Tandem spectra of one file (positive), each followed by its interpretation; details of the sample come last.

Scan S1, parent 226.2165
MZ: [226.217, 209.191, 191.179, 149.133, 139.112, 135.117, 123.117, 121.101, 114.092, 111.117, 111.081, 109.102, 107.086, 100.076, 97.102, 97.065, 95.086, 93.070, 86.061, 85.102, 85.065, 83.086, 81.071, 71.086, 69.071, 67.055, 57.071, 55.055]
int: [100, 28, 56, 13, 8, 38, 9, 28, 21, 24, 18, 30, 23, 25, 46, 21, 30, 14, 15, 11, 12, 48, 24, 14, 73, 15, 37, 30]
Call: Assigned ions: 191.179 C14H23+, 69.071 C5H9+. Ion formula C14H28NO+; adduct and structure open. Class: Fatty Acyls. (p = 1.00).

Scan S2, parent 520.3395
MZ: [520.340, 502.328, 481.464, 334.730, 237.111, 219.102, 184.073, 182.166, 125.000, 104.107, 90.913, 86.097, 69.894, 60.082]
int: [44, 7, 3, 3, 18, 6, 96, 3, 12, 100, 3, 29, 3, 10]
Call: Peaks explained: 184.073 C5H15NO4P+, 104.107 C5H14NO+, 86.097 C5H12N+. lysophosphatidylcholine; LPC 18:2; C26H50NO7P; [M+H]+. Double-bond position and branching are not determined.

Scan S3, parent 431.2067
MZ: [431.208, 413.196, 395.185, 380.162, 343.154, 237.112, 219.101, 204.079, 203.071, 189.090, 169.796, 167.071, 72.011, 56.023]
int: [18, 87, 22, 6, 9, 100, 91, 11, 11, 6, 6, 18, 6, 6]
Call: Main product ions: 413.196 C24H29O6+, 237.112 C13H17O4+, 219.101 C13H15O3+, 203.071 C12H11O3+, 189.090 C12H13O2+, 167.071 C9H11O3+. Tentative composition C24H31O7+. (p = 0.87).

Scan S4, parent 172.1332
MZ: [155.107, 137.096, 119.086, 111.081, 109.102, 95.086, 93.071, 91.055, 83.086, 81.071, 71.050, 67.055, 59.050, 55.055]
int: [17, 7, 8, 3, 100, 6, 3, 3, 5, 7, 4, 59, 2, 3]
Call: Fragment formulas: 155.107 C9H15O2+, 137.096 C9H13O+, 119.086 C9H11+, 109.102 C8H13+, 81.071 C6H9+, 67.055 C5H7+. Ion formula C9H18NO2+; adduct and structure open. (p = 1.00).

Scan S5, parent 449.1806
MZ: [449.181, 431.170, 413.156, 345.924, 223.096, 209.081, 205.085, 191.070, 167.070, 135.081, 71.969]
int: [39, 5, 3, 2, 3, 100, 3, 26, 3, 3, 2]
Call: Ion formula C23H29O9+; adduct and structure open. (p = 0.98).

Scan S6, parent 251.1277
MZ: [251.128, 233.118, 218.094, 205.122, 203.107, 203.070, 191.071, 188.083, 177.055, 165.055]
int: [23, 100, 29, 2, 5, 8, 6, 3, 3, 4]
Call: Fragments: 233.118 C14H17O3+, 203.107 C13H15O2+, 203.070 C12H11O3+, 191.071 C11H11O3+, 165.055 C9H9O3+. C14H19O4+; most likely C14H18O4 as [M+H]+. No structure assigned. (p = 0.84).

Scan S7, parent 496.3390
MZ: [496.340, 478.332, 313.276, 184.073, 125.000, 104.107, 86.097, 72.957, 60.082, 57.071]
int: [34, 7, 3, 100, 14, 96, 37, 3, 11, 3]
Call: Fragment formulas: 184.073 C5H15NO4P+, 104.107 C5H14NO+, 86.097 C5H12N+. LPC 16:0, C24H50NO7P, [M+H]+; lysophosphatidylcholine by its class-specific fragments.

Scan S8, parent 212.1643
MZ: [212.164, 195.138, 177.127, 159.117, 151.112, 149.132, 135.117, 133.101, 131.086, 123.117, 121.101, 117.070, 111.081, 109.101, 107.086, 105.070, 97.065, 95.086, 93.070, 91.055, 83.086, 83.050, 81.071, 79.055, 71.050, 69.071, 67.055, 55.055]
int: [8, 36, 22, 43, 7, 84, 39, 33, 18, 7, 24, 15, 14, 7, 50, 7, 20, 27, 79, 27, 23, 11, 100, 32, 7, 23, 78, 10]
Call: Peaks explained: 159.117 C12H15+, 149.132 C11H17+, 107.086 C8H11+, 93.070 C7H9+, 81.071 C6H9+, 67.055 C5H7+. Ion formula C12H22NO2+; adduct and structure open. (p = 1.00).

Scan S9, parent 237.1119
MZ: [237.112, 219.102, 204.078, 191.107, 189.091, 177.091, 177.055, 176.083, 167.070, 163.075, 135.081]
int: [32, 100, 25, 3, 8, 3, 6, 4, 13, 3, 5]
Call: Fragment formulas: 219.102 C13H15O3+, 191.107 C12H15O2+, 177.091 C11H13O2+, 163.075 C10H11O2+, 135.081 C9H11O+. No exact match. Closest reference: 1-acetyl-2,4-dimethoxybenzene, COc1ccc(C(C)=O)c(OC)c1 ([M+H]+ 181.0859), shifted by +56.0262 (+C3H4O). 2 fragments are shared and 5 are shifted. Formula C13H16O4, [M+H]+. The formula is firmer than the structure. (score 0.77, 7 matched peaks).

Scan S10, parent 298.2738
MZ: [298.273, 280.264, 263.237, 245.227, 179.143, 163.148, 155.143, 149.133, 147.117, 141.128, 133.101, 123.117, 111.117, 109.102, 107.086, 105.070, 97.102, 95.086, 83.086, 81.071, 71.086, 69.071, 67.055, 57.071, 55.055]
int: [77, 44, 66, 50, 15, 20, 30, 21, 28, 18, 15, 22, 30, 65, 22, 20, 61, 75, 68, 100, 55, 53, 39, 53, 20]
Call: Ion formula C18H36NO2+; adduct and structure open. (p = 1.00).

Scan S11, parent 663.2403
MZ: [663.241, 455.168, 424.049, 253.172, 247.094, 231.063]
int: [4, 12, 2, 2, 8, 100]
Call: Peaks explained: 455.168 C23H28NaO8+, 231.063 C11H12NaO4+. Ion formula C34H40NaO12+; adduct and structure open. (p = 0.95).

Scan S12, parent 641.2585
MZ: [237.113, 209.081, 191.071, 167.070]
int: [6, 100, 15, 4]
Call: Fragments: 237.113 C13H17O4+, 209.081 C11H13O4+, 191.071 C11H11O3+, 167.070 C9H11O3+. Ion formula C34H41O12+; adduct and structure open. (p = 0.93).

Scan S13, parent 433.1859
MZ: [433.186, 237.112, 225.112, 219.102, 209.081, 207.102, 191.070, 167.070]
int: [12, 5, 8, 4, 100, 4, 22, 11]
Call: Assigned ions: 225.112 C12H17O4+, 209.081 C11H13O4+, 191.070 C11H11O3+, 167.070 C9H11O3+. C23H29O8+; most likely C23H28O8 as [M+H]+. No structure assigned. (p = 0.98).
Structure candidates for C23H28O8 [M+H]+, most likely first: Aspidin AB, CCCC(=O)c1c(O)c(CC2=C(O)C(C)(C)C(=O)C(C(C)=O)=C2O)c(O)c(C)c1OC, p=0.07 | CCCC(=O)c1c(O)c(C)c(O)c(CC2=C(O)C(C)(C)C(=O)C(C(C)=O)=C2O)c1OC, p=0.05 | COc1c(C)c(O)c(C(C)=O)c(O)c1Cc1c(O)c(C(=O)C(C)C)c(O)c(C)c1OC, p=0.04 | none of these, p=0.84

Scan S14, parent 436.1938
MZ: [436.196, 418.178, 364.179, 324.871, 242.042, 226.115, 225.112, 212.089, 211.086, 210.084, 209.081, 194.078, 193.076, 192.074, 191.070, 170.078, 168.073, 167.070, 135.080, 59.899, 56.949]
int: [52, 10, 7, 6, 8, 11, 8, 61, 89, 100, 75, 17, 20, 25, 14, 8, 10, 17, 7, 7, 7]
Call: No annotation.

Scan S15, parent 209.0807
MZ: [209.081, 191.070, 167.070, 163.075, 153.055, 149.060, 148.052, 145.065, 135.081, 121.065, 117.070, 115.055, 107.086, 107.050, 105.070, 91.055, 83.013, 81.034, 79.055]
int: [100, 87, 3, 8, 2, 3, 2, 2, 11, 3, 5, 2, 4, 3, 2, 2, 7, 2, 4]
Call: Peaks explained: 191.070 C11H11O3+, 167.070 C9H11O3+, 163.075 C10H11O2+, 135.081 C9H11O+. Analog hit: 1-acetyl-2,4-dimethoxybenzene | COc1ccc(C(C)=O)c(OC)c1 | [M+H]+ | delta +27.9949 | +CO. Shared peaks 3, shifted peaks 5. Formula C11H12O4, [M+H]+. The link is tentative. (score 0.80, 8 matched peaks) Possibly an in-source product of S13.

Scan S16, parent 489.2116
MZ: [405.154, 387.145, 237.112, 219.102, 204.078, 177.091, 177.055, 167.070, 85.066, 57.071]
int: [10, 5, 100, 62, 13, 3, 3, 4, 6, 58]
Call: Fragments: 237.112 C13H17O4+, 219.102 C13H15O3+. Ion formula C26H33O9+; adduct and structure open. (p = 0.92).

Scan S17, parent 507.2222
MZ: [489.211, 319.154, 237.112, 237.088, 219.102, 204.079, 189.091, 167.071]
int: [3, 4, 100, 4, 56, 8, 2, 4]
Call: Assigned ions: 319.154 C18H23O5+, 237.112 C13H17O4+, 219.102 C13H15O3+. C26H35O10+; most likely C26H34O10 as [M+H]+. No structure assigned. (p = 0.92).

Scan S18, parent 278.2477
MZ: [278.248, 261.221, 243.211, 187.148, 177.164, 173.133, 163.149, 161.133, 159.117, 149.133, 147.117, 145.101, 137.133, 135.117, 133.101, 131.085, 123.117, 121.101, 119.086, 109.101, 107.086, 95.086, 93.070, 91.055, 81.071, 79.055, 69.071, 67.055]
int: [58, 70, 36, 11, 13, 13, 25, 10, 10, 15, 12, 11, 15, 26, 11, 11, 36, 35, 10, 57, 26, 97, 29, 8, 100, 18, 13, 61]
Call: Peaks explained: 261.221 C18H29O+, 123.117 C9H15+, 109.101 C8H13+, 95.086 C7H11+, 81.071 C6H9+, 67.055 C5H7+. Ion formula C18H32NO+; adduct and structure open. Class: Fatty Acyls. (p = 0.98).

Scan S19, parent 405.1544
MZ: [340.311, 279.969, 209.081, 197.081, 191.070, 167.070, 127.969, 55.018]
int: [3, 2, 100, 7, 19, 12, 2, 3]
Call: Main product ions: 209.081 C11H13O4+, 191.070 C11H11O3+. C21H25O8+; most likely C21H24O8 as [M+H]+. No structure assigned. (p = 0.99).
Structure candidates for C21H24O8 [M+H]+, most likely first: COc1c(C)c(O)c(CC2=C(O)C(C)(C)C(=O)C(C(C)=O)=C2O)c(O)c1C(C)=O, p=0.14 | Mallotophenone, COc1c(C)c(O)c(C(C)=O)c(O)c1Cc1c(O)c(C(C)=O)c(O)c(C)c1OC, p=0.12 | CC(=O)C1=C(O)C(C)(C)C(O)=C(CC2=C(O)C(C)(C)C(O)=C(C(C)=O)C2=O)C1=O, p=0.06 | COc1c(C)c(O)c(C(C)=O)c(O)c1CC1=C(O)C(C)(C)C(O)=C(C(C)=O)C1=O, p=0.03 | none of these, p=0.65

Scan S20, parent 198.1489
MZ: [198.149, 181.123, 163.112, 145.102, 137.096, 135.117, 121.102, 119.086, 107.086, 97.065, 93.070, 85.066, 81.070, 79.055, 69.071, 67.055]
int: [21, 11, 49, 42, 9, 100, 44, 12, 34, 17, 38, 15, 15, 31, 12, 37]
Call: Main product ions: 163.112 C11H15O+, 135.117 C10H15+, 121.102 C9H13+. Ion formula C11H20NO2+; adduct and structure open. (p = 1.00).

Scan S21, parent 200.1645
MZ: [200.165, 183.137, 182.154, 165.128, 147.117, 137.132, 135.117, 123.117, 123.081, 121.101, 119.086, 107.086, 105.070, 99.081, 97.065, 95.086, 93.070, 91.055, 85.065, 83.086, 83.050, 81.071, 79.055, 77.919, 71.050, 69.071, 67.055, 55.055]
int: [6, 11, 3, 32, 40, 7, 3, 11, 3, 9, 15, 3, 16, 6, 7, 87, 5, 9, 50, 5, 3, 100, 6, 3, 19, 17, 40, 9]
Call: Ion formula C11H22NO2+; adduct and structure open. (p = 0.96).

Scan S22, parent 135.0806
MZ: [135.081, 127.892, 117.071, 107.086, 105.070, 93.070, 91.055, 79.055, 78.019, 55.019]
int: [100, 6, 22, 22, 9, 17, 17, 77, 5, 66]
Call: Fragments: 117.071 C9H9+, 79.055 C6H7+, 55.019 C3H3O+. Ion formula C9H11O+; adduct and structure open. (p = 1.00).
